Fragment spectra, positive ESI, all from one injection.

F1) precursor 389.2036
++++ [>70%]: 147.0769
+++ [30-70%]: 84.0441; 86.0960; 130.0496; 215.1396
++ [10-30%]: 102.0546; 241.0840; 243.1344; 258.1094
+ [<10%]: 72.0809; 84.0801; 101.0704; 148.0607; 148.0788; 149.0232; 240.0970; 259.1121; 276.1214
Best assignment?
C16H29N4O7+; most likely C16H28N4O7 as [M+H]+. No structure assigned. Confidence 0.98. Observed at 3.3 min.
Fragment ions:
  258.1094 C10H16N3O5+
  243.1344 C11H19N2O4+
  241.0840 C13H11N3O2+•
  215.1396 C10H19N2O3+
  149.0232 C8H5O3+
  148.0607 C5H10NO4+
  147.0769 C5H11N2O3+
  130.0496 C5H8NO3+
  102.0546 C4H8NO2+
  101.0704 C4H9N2O+
  86.0960 C5H12N+
  84.0801 C5H10N+
  84.0441 C4H6NO+
  72.0809 C4H10N+
Chance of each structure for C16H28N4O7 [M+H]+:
  Leu-Glu-Gln, CC(C)CC(N)C(=O)NC(CCC(=O)O)C(=O)NC(CCC(N)=O)C(=O)O, p=0.09
  Ile-Glu-Gln, CCC(C)C(N)C(=O)NC(CCC(=O)O)C(=O)NC(CCC(N)=O)C(=O)O, p=0.06
  something else, p=0.85

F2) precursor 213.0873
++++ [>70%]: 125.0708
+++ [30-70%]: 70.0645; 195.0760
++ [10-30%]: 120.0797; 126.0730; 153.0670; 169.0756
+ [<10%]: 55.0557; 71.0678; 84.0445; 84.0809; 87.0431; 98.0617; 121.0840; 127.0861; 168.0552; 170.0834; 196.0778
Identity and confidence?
C9H13N2O4+; most likely C9H12N2O4 as [M+H]+. No structure assigned. Class: Carboxylic acids and derivatives. Confidence 0.95. Observed at 3.2 min.
Fragment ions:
  195.0760 C9H11N2O3+ loss of H2O
  127.0861 C6H11N2O+ loss of C3H2O3
  125.0708 C6H9N2O+ loss of C3H4O3
  84.0809 C5H10N+
  84.0445 C4H6NO+
  70.0645 C4H8N+
Chance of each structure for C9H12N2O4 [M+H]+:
  O=C(O)CC1NC(=O)C2CCCN2C1=O, p=0.30
  O=C(O)CC1NC(=O)N2CCCC2C1=O (in silico), p=0.03
  something else, p=0.67

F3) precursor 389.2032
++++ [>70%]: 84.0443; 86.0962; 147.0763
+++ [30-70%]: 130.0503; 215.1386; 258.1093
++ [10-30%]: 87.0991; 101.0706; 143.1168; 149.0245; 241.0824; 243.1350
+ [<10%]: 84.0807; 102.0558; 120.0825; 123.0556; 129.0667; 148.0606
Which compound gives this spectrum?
C16H29N4O7+; most likely C16H28N4O7 as [M+H]+. No structure assigned. Confidence 0.97. Observed at 3.3 min.
Fragment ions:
  258.1093 C10H16N3O5+
  243.1350 C11H19N2O4+
  241.0824 C10H13N2O5+
  215.1386 C10H19N2O3+
  148.0606 C5H10NO4+
  147.0763 C5H11N2O3+
  130.0503 C5H8NO3+
  129.0667 C5H9N2O2+
  123.0556 C6H7N2O+
  102.0558 C4H8NO2+
  101.0706 C4H9N2O+
  86.0962 C5H12N+
  84.0807 C5H10N+
  84.0443 C4H6NO+
Chance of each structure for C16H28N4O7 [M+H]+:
  Leu-Glu-Gln, CC(C)CC(N)C(=O)NC(CCC(=O)O)C(=O)NC(CCC(N)=O)C(=O)O, p=0.08
  Ile-Glu-Gln, CCC(C)C(N)C(=O)NC(CCC(=O)O)C(=O)NC(CCC(N)=O)C(=O)O, p=0.06
  something else, p=0.86

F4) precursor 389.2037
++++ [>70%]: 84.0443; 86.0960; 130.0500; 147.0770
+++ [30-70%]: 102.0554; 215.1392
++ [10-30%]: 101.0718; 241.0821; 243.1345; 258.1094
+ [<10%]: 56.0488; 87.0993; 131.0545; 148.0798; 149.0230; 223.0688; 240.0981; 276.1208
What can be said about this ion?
C16H29N4O7+; most likely C16H28N4O7 as [M+H]+. No structure assigned. Confidence 1.00. Observed at 3.3 min.
Fragment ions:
  258.1094 C10H16N3O5+
  243.1345 C11H19N2O4+
  241.0821 C10H13N2O5+
  240.0981 C10H14N3O4+
  215.1392 C10H19N2O3+
  149.0230 C8H5O3+
  147.0770 C5H11N2O3+
  130.0500 C5H8NO3+
  102.0554 C4H8NO2+
  101.0718 C4H9N2O+
  86.0960 C5H12N+
  84.0443 C4H6NO+
  56.0488 C3H6N+
Chance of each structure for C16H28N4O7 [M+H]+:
  Leu-Glu-Gln, CC(C)CC(N)C(=O)NC(CCC(=O)O)C(=O)NC(CCC(N)=O)C(=O)O, p=0.09
  Ile-Glu-Gln, CCC(C)C(N)C(=O)NC(CCC(=O)O)C(=O)NC(CCC(N)=O)C(=O)O, p=0.06
  something else, p=0.85

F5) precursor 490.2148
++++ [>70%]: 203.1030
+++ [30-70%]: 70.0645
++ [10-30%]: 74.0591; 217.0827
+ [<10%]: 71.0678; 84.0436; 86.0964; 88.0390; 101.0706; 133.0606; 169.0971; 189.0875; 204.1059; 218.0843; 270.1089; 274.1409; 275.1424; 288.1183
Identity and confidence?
C19H32N5O10+; most likely C19H31N5O10 as [M+H]+. No structure assigned. Class: Polypeptides. Confidence 0.97. Observed at 3.3 min.
Fragment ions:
  288.1183 C11H18N3O6+
  274.1409 C11H20N3O5+
  217.0827 C8H13N2O5+
  203.1030 C8H15N2O4+
  189.0875 C7H13N2O4+
  169.0971 C8H13N2O2+
  70.0645 C4H8N+

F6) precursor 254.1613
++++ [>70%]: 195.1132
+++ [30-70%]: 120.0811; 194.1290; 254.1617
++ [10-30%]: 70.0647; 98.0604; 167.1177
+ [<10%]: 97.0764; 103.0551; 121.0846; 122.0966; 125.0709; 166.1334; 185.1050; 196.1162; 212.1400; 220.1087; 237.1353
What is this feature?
Ion formula C11H20N5O2+; adduct and structure open. Class: Carboxylic acids and derivatives. Confidence 1.00. Observed at 3.2 min.
Fragment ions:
  254.1617 C11H20N5O2+ precursor
  237.1353 C11H17N4O2+ loss of NH3
  195.1132 C10H15N2O2+ loss of CH5N3
  194.1290 C10H16N3O+ loss of CH4N2O
  167.1177 C9H15N2O+ loss of C2H5N3O
  166.1334 C9H16N3+ loss of C2H4N2O2
  125.0709 C6H9N2O+
  120.0811 C8H10N+
  98.0604 C5H8NO+
  70.0647 C4H8N+

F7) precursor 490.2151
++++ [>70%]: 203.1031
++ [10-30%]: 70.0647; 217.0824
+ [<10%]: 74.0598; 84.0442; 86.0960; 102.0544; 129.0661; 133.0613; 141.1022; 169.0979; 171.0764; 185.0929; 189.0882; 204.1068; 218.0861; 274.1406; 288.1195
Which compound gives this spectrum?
C19H32N5O10+; most likely C19H31N5O10 as [M+H]+. No structure assigned. Class: Polypeptides. Confidence 0.99. Observed at 3.3 min.
Fragment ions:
  274.1406 C11H20N3O5+
  217.0824 C8H13N2O5+
  203.1031 C8H15N2O4+
  169.0979 C8H13N2O2+
  74.0598 C3H8NO+
  70.0647 C4H8N+

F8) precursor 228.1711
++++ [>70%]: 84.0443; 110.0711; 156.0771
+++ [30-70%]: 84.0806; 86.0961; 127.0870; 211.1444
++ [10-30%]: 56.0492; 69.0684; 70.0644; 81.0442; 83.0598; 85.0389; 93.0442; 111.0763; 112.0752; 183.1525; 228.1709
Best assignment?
C11H22N3O2+; most likely C11H21N3O2 as [M+H]+. No structure assigned. Confidence 0.79. Observed at 3.3 min.
Fragment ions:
  228.1709 C11H22N3O2+ precursor
  211.1444 C11H19N2O2+ loss of NH3
  156.0771 C6H10N3O2+ loss of C5H12
  127.0870 C6H11N2O+
  110.0711 C5H8N3+
  93.0442 C5H5N2+
  86.0961 C5H12N+
  85.0389 C3H5N2O+
  84.0806 C5H10N+
  84.0443 C4H6NO+
  83.0598 C4H7N2+
  81.0442 C4H5N2+
  70.0644 C4H8N+
  56.0492 C3H6N+
Chance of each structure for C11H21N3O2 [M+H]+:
  CC(C)CC1NC(=O)C(CCCN)NC1=O (in silico), p=0.10
  3-(4-aminobutyl)-6-propan-2-ylpiperazine-2,5-dione, CC(C)C1NC(=O)C(CCCCN)NC1=O (in silico), p=0.04
  something else, p=0.86

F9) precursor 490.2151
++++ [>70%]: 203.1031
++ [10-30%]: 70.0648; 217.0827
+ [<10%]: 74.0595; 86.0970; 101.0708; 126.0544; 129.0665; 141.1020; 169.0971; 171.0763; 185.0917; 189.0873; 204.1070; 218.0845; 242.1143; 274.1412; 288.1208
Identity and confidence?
C19H32N5O10+; most likely C19H31N5O10 as [M+H]+. No structure assigned. Class: Polypeptides. Confidence 0.99. Observed at 3.3 min.
Fragment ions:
  217.0827 C8H13N2O5+
  203.1031 C8H15N2O4+
  189.0873 C7H13N2O4+
  169.0971 C8H13N2O2+
  74.0595 C3H8NO+
  70.0648 C4H8N+

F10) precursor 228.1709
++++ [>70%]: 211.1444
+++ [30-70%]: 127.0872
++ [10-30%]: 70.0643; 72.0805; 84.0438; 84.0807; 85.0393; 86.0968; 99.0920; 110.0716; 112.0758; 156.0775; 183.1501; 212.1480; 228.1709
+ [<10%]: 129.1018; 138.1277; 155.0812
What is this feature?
C11H22N3O2+; most likely C11H21N3O2 as [M+H]+. No structure assigned. Confidence 0.82. Observed at 3.3 min.
Fragment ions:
  228.1709 C11H22N3O2+ precursor
  211.1444 C11H19N2O2+ loss of NH3
  183.1501 C10H19N2O+ loss of CH3NO
  156.0775 C6H10N3O2+ loss of C5H12
  155.0812 C7H11N2O2+ loss of C4H11N
  138.1277 C9H16N+ loss of C2H6N2O2
  129.1018 C6H13N2O+ loss of C5H9NO
  127.0872 C6H11N2O+
  112.0758 C6H10NO+
  110.0716 C5H8N3+
  99.0920 C5H11N2+
  86.0968 C5H12N+
  85.0393 C3H5N2O+
  84.0807 C5H10N+
  84.0438 C4H6NO+
  72.0805 C4H10N+
  70.0643 C4H8N+
Chance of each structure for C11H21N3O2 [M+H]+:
  CC(C)CC1NC(=O)C(CCCN)NC1=O (in silico), p=0.10
  3-(4-aminobutyl)-6-propan-2-ylpiperazine-2,5-dione, CC(C)C1NC(=O)C(CCCCN)NC1=O (in silico), p=0.04
  something else, p=0.86

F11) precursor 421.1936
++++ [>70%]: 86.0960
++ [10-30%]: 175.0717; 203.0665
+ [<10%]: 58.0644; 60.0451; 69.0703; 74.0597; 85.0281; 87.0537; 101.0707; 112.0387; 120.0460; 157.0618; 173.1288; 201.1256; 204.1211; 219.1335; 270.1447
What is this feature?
C16H29N4O9+; most likely C16H28N4O9 as [M+H]+. No structure assigned. Class: Polypeptides. Confidence 0.96. Observed at 3.3 min.
Fragment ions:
  219.1335 C9H19N2O4+
  203.0665 C7H11N2O5+
  175.0717 C6H11N2O4+
  173.1288 C8H17N2O2+
  157.0618 C6H9N2O3+
  112.0387 C5H6NO2+
  101.0707 C4H9N2O+
  86.0960 C5H12N+
  74.0597 C3H8NO+
  69.0703 C5H9+
Chance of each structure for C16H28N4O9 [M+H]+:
  CCC(C)C(NC(=O)C(CO)NC(=O)C(N)CC(=O)O)C(=O)NC(CO)C(=O)O (in silico), p=0.06
  CCC(C)C(NC(=O)C(CC(=O)O)NC(=O)C(N)CO)C(=O)NC(CO)C(=O)O (in silico), p=0.04
  something else, p=0.90

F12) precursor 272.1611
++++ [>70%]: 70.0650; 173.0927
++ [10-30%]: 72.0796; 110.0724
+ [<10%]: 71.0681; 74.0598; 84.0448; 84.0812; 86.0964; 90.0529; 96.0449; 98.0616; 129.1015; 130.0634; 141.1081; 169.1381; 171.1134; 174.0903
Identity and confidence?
C12H22N3O4+; most likely C12H21N3O4 as [M+H]+. No structure assigned. Class: Carboxylic acids and derivatives. Confidence 0.97. Observed at 3.3 min.
Fragment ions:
  173.0927 C7H13N2O3+ loss of C5H9NO
  129.1015 C6H13N2O+
  86.0964 C5H12N+
  84.0812 C5H10N+
  84.0448 C4H6NO+
  74.0598 C3H8NO+
  70.0650 C4H8N+
Chance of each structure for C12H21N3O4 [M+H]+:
  Val-Pro-Gly, CC(C)C(N)C(=O)N1CCCC1C(=O)NCC(=O)O, p=0.46
  something else, p=0.54

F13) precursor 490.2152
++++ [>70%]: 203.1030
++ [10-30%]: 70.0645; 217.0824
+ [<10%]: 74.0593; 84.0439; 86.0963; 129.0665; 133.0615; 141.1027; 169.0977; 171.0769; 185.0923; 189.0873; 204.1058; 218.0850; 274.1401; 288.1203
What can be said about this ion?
C19H32N5O10+; most likely C19H31N5O10 as [M+H]+. No structure assigned. Class: Polypeptides. Confidence 0.99. Observed at 3.3 min.
Fragment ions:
  274.1401 C11H20N3O5+
  217.0824 C8H13N2O5+
  203.1030 C8H15N2O4+
  189.0873 C7H13N2O4+
  169.0977 C8H13N2O2+
  74.0593 C3H8NO+
  70.0645 C4H8N+

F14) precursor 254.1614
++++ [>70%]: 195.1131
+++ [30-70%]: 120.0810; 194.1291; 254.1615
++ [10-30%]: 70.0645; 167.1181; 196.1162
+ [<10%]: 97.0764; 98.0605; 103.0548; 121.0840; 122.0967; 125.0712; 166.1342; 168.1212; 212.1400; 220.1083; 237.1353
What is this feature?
Ion formula C11H20N5O2+; adduct and structure open. Class: Carboxylic acids and derivatives. Confidence 1.00. Observed at 3.2 min.
Fragment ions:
  254.1615 C11H20N5O2+ precursor
  237.1353 C11H17N4O2+ loss of NH3
  195.1131 C10H15N2O2+ loss of CH5N3
  194.1291 C10H16N3O+ loss of CH4N2O
  167.1181 C9H15N2O+ loss of C2H5N3O
  166.1342 C9H16N3+ loss of C2H4N2O2
  125.0712 C6H9N2O+
  120.0810 C8H10N+
  98.0605 C5H8NO+
  70.0645 C4H8N+

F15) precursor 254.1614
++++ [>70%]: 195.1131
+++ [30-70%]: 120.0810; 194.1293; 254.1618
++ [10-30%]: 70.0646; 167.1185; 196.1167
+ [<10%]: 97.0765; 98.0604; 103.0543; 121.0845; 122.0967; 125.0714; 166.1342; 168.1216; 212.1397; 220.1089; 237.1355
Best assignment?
Ion formula C11H20N5O2+; adduct and structure open. Class: Carboxylic acids and derivatives. Confidence 1.00. Observed at 3.2 min.
Fragment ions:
  254.1618 C11H20N5O2+ precursor
  237.1355 C11H17N4O2+ loss of NH3
  195.1131 C10H15N2O2+ loss of CH5N3
  194.1293 C10H16N3O+ loss of CH4N2O
  167.1185 C9H15N2O+ loss of C2H5N3O
  166.1342 C9H16N3+ loss of C2H4N2O2
  125.0714 C6H9N2O+
  120.0810 C8H10N+
  98.0604 C5H8NO+
  70.0646 C4H8N+

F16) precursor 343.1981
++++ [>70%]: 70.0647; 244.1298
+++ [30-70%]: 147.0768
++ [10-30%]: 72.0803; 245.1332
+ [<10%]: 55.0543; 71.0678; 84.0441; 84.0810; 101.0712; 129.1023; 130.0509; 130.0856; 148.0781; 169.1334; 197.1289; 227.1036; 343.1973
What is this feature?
Ion formula C15H27N4O5+; adduct and structure open. Class: Carboxylic acids and derivatives. Confidence 1.00. Observed at 3.2 min.
Fragment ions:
  343.1973 C15H27N4O5+ precursor
  244.1298 C10H18N3O4+ loss of C5H9NO
  227.1036 C10H15N2O4+
  197.1289 C10H17N2O2+
  169.1334 C9H17N2O+
  147.0768 C5H11N2O3+
  130.0509 C5H8NO3+
  129.1023 C6H13N2O+
  84.0810 C5H10N+
  84.0441 C4H6NO+
  72.0803 C4H10N+
  70.0647 C4H8N+
  55.0543 C4H7+

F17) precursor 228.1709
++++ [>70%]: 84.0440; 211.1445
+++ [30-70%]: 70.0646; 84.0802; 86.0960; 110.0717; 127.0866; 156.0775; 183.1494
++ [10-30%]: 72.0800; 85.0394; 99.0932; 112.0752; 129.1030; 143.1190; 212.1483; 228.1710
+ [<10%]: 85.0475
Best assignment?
C11H22N3O2+; most likely C11H21N3O2 as [M+H]+. No structure assigned. Confidence 0.81. Observed at 3.3 min.
Fragment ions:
  228.1710 C11H22N3O2+ precursor
  211.1445 C11H19N2O2+ loss of NH3
  183.1494 C10H19N2O+ loss of CH3NO
  156.0775 C6H10N3O2+ loss of C5H12
  143.1190 C7H15N2O+ loss of C4H7NO
  129.1030 C6H13N2O+ loss of C5H9NO
  127.0866 C6H11N2O+
  110.0717 C5H8N3+
  86.0960 C5H12N+
  85.0394 C3H5N2O+
  84.0802 C5H10N+
  84.0440 C4H6NO+
  72.0800 C4H10N+
  70.0646 C4H8N+
Chance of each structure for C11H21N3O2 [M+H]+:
  CC(C)CC1NC(=O)C(CCCN)NC1=O (in silico), p=0.10
  3-(4-aminobutyl)-6-propan-2-ylpiperazine-2,5-dione, CC(C)C1NC(=O)C(CCCCN)NC1=O (in silico), p=0.04
  something else, p=0.86

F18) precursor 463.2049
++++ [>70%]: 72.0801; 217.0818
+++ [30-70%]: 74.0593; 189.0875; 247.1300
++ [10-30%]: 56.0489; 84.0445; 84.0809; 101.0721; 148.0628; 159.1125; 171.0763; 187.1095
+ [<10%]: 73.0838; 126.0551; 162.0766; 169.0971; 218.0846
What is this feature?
C18H31N4O10+; most likely C18H30N4O10 as [M+H]+. No structure assigned. Class: Polypeptides. Confidence 0.90. Observed at 3.4 min.
Fragment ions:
  247.1300 C10H19N2O5+
  217.0818 C8H13N2O5+
  189.0875 C7H13N2O4+
  171.0763 C7H11N2O3+
  169.0971 C8H13N2O2+
  162.0766 C6H12NO4+
  159.1125 C7H15N2O2+
  148.0628 C8H8N2O+•
  126.0551 C6H8NO2+
  84.0809 C5H10N+
  84.0445 C4H6NO+
  74.0593 C3H8NO+
  72.0801 C4H10N+
  56.0489 C3H6N+

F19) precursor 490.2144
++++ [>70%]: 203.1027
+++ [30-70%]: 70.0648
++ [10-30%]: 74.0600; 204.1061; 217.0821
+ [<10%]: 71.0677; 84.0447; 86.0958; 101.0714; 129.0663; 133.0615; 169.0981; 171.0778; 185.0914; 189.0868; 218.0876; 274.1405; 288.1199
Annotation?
C19H32N5O10+; most likely C19H31N5O10 as [M+H]+. No structure assigned. Class: Polypeptides. Confidence 0.98. Observed at 3.3 min.
Fragment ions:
  288.1199 C11H18N3O6+
  274.1405 C11H20N3O5+
  217.0821 C8H13N2O5+
  203.1027 C8H15N2O4+
  189.0868 C7H13N2O4+
  169.0981 C8H13N2O2+
  86.0958 C5H12N+
  74.0600 C3H8NO+
  70.0648 C4H8N+

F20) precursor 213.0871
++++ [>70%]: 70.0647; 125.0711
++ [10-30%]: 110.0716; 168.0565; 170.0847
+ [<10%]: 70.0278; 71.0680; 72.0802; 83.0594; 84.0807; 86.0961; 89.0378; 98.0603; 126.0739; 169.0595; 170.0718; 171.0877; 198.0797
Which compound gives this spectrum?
C9H13N2O4+; most likely C9H12N2O4 as [M+H]+. No structure assigned. Class: Carboxylic acids and derivatives. Confidence 0.94. Observed at 3.4 min.
Fragment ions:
  125.0711 C6H9N2O+ loss of C3H4O3
  98.0603 C5H8NO+
  84.0807 C5H10N+
  72.0802 C4H10N+
  70.0647 C4H8N+
Chance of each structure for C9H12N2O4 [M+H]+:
  O=C(O)CC1NC(=O)C2CCCN2C1=O, p=0.30
  O=C(O)CC1NC(=O)N2CCCC2C1=O (in silico), p=0.03
  something else, p=0.67

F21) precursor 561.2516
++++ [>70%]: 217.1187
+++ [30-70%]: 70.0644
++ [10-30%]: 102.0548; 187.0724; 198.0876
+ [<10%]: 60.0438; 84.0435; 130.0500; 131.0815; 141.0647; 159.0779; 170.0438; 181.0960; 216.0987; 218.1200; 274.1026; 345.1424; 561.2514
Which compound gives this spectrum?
C22H37N6O11+; most likely C22H36N6O11 as [M+H]+. No structure assigned. Class: Polypeptides. Confidence 0.97. Observed at 3.5 min.
Fragment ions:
  561.2514 C22H37N6O11+ precursor
  217.1187 C9H17N2O4+
  216.0987 C8H14N3O4+
  198.0876 C8H12N3O3+
  131.0815 C5H11N2O2+
  130.0500 C5H8NO3+
  102.0548 C4H8NO2+
  70.0644 C4H8N+
  60.0438 C2H6NO+

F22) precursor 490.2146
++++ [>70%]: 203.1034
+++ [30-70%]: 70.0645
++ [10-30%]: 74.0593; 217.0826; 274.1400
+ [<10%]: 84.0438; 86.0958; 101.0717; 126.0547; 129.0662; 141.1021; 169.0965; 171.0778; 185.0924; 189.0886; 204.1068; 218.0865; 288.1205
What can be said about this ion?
C19H32N5O10+; most likely C19H31N5O10 as [M+H]+. No structure assigned. Class: Polypeptides. Confidence 0.97. Observed at 3.3 min.
Fragment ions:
  274.1400 C11H20N3O5+
  217.0826 C8H13N2O5+
  203.1034 C8H15N2O4+
  169.0965 C8H13N2O2+
  129.0662 C5H9N2O2+
  101.0717 C4H9N2O+
  86.0958 C5H12N+
  84.0438 C4H6NO+
  74.0593 C3H8NO+
  70.0645 C4H8N+

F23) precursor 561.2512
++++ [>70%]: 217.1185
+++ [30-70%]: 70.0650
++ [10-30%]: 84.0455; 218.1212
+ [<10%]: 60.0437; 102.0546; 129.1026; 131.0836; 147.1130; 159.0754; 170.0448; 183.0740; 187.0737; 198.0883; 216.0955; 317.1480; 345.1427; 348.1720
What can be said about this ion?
C22H37N6O11+; most likely C22H36N6O11 as [M+H]+. No structure assigned. Class: Polypeptides. Confidence 0.94. Observed at 3.4 min.
Fragment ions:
  217.1185 C9H17N2O4+
  198.0883 C8H12N3O3+
  187.0737 C8H7N6+
  170.0448 C7H8NO4+
  147.1130 C6H15N2O2+
  129.1026 C6H13N2O+
  102.0546 C4H8NO2+
  70.0650 C4H8N+
  60.0437 C2H6NO+

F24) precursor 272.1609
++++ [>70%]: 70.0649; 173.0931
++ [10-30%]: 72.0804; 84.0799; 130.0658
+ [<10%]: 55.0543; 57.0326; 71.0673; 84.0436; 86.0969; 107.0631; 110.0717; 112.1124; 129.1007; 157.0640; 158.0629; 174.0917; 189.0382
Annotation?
C12H22N3O4+; most likely C12H21N3O4 as [M+H]+. No structure assigned. Confidence 0.97. Observed at 3.3 min.
Fragment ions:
  173.0931 C7H13N2O3+ loss of C5H9NO
  130.0658 C9H8N+
  110.0717 C5H8N3+
  84.0799 C5H10N+
  84.0436 C4H6NO+
  72.0804 C4H10N+
  70.0649 C4H8N+
  55.0543 C4H7+
Chance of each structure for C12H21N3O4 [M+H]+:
  Val-Pro-Gly, CC(C)C(N)C(=O)N1CCCC1C(=O)NCC(=O)O, p=0.46
  something else, p=0.54

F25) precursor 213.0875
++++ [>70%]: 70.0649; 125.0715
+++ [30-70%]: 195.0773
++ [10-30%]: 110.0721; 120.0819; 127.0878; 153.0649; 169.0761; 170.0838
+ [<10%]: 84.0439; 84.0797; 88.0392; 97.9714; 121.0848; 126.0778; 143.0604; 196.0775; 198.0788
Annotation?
C9H13N2O4+; most likely C9H12N2O4 as [M+H]+. No structure assigned. Confidence 0.96. Observed at 3.2 min.
Fragment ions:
  195.0773 C9H11N2O3+ loss of H2O
  125.0715 C6H9N2O+ loss of C3H4O3
  88.0392 C3H6NO2+
  84.0439 C4H6NO+
  70.0649 C4H8N+
Chance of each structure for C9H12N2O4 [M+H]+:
  O=C(O)CC1NC(=O)C2CCCN2C1=O, p=0.30
  O=C(O)CC1NC(=O)N2CCCC2C1=O (in silico), p=0.03
  something else, p=0.67

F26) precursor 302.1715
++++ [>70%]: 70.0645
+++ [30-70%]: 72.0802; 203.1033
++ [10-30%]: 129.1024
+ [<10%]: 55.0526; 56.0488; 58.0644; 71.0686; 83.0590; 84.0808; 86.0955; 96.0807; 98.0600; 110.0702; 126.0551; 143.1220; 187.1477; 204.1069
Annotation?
C13H24N3O5+; most likely C13H23N3O5 as [M+H]+. No structure assigned. Confidence 0.96. Observed at 3.2 min.
Fragment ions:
  203.1033 C8H15N2O4+ loss of C5H9NO
  129.1024 C6H13N2O+
  126.0551 C6H8NO2+
  98.0600 C5H8NO+
  96.0807 C6H10N+
  86.0955 C5H12N+
  84.0808 C5H10N+
  72.0802 C4H10N+
  70.0645 C4H8N+
  58.0644 C3H8N+
  56.0488 C3H6N+

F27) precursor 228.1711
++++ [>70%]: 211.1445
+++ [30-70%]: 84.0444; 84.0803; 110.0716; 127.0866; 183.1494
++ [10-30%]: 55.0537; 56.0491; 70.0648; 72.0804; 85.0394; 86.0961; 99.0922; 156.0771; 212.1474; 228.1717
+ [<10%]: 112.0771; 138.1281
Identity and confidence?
C11H22N3O2+; most likely C11H21N3O2 as [M+H]+. No structure assigned. Confidence 0.81. Observed at 3.3 min.
Fragment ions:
  228.1717 C11H22N3O2+ precursor
  211.1445 C11H19N2O2+ loss of NH3
  183.1494 C10H19N2O+ loss of CH3NO
  156.0771 C6H10N3O2+ loss of C5H12
  138.1281 C9H16N+ loss of C2H6N2O2
  127.0866 C6H11N2O+
  110.0716 C5H8N3+
  99.0922 C5H11N2+
  86.0961 C5H12N+
  85.0394 C3H5N2O+
  84.0803 C5H10N+
  84.0444 C4H6NO+
  72.0804 C4H10N+
  70.0648 C4H8N+
  56.0491 C3H6N+
  55.0537 C4H7+
Chance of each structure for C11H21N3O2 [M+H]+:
  CC(C)CC1NC(=O)C(CCCN)NC1=O (in silico), p=0.10
  3-(4-aminobutyl)-6-propan-2-ylpiperazine-2,5-dione, CC(C)C1NC(=O)C(CCCCN)NC1=O (in silico), p=0.04
  something else, p=0.86

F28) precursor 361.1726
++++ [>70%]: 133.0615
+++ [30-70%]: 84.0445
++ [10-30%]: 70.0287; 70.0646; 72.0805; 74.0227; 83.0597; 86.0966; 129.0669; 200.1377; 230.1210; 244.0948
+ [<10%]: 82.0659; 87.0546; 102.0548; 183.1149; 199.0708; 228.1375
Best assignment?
C14H25N4O7+; most likely C14H24N4O7 as [M+H]+. No structure assigned. Confidence 0.95. Observed at 3.3 min.
Fragment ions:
  199.0708 C8H11N2O4+
  133.0615 C4H9N2O3+
  129.0669 C5H9N2O2+
  102.0548 C4H8NO2+
  87.0546 C3H7N2O+
  86.0966 C5H12N+
  84.0445 C4H6NO+
  83.0597 C4H7N2+
  82.0659 C5H8N+
  72.0805 C4H10N+
  70.0646 C4H8N+
  70.0287 C3H4NO+

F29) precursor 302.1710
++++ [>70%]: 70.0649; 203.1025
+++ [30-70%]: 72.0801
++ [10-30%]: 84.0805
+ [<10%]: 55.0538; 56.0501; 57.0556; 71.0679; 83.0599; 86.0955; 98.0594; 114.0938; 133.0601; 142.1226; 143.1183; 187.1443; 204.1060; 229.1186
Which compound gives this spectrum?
C13H24N3O5+; most likely C13H23N3O5 as [M+H]+. No structure assigned. Class: Polypeptides. Confidence 0.97. Observed at 3.3 min.
Fragment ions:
  203.1025 C8H15N2O4+ loss of C5H9NO
  187.1443 C9H19N2O2+
  143.1183 C7H15N2O+
  133.0601 C4H9N2O3+
  84.0805 C5H10N+
  83.0599 C4H7N2+
  72.0801 C4H10N+
  70.0649 C4H8N+
  55.0538 C4H7+

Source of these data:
Species: Pseudomonas aeruginosa
MS platform: timsTOF Pro
Preparation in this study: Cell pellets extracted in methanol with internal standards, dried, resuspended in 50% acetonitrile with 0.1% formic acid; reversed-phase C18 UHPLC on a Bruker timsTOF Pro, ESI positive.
Time: grown to OD600 about 2
Method: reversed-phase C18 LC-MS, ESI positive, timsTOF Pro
Extract: methanol
Strain: isolate CH2690
Medium: LB medium
Material: bacterial cell pellet
Dataset: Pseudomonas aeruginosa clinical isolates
